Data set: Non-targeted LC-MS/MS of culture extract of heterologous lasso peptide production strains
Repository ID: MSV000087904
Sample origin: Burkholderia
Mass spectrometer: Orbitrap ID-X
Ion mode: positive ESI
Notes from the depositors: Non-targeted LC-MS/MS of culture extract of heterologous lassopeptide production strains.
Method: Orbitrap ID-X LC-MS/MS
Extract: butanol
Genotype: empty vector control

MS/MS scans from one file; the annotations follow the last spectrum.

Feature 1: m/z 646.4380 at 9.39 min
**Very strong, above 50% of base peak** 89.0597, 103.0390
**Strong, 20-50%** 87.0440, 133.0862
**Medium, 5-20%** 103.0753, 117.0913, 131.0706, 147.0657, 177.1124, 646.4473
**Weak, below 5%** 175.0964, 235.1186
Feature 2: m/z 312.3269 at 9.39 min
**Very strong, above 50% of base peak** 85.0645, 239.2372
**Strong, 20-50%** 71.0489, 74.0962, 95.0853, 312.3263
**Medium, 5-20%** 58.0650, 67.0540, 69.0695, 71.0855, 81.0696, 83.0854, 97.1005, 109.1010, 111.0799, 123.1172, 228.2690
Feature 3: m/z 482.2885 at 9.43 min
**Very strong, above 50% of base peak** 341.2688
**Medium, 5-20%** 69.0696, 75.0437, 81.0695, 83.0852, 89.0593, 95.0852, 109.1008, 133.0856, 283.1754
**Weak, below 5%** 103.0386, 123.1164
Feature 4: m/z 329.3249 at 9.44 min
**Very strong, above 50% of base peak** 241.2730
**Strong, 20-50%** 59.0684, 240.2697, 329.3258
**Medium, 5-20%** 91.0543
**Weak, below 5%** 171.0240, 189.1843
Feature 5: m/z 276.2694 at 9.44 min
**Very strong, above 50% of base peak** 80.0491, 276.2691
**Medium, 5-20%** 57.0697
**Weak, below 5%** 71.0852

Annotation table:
1 (646.4380): C30H64NO13+; most likely C30H60O13 as [M+NH4]+. No structure assigned.
Peaks: 177.1124: C8H17O4+ | 175.0964: C8H15O4+ | 147.0657: C6H11O4+ | 133.0862: C6H13O3+ | 131.0706: C6H11O3+ | 117.0913: C6H13O2+ | 103.0753: C5H11O2+ | 103.0390: C4H7O3+ | 89.0597: C4H9O2+ | 87.0440: C4H7O2+
Structure candidates for C30H60O13 [M+NH4]+, most likely first: 0.23 CCCCCCCCOCCOCCOCCOCCOCCOCCOCCOCCOCCOCCOCC(=O)O | 0.22 CCCCOCCOCCOCCOCCOCCOCCOCCOCCOCCOCCOCC(=O)OC(C)(C)C | 0.55 not listed
2 (312.3269): The ion is C20H42NO+.
Peaks: 312.3263: C20H42NO+ (precursor) | 239.2372: C16H31O+ (loss of C4H11N) | 228.2690: C15H34N+ (loss of C5H8O) | 123.1172: C9H15+ | 111.0799: C7H11O+ | 109.1010: C8H13+ | 97.1005: C7H13+ | 95.0853: C7H11+ | 85.0645: C5H9O+ | 83.0854: C6H11+ | 81.0696: C6H9+ | 74.0962: C4H12N+ | 71.0855: C5H11+ | 71.0489: C4H7O+ | 69.0695: C5H9+ | 67.0540: C5H7+ | 58.0650: C3H8N+
3 (482.2885): The ion is C22H45NO8P+. Class: Glycerophospholipids.
Peaks: 341.2688: C20H37O4+ | 133.0856: C6H13O3+ | 123.1164: C9H15+ | 109.1008: C8H13+ | 103.0386: C4H7O3+ | 95.0852: C7H11+ | 89.0593: C4H9O2+ | 83.0852: C6H11+ | 81.0695: C6H9+ | 75.0437: C3H7O2+ | 69.0696: C5H9+
4 (329.3249): Unknown.
5 (276.2694): The ion is C19H34N+.
Peaks: 276.2691: C19H34N+ (precursor) | 80.0491: C5H6N+ | 71.0852: C5H11+ | 57.0697: C4H9+
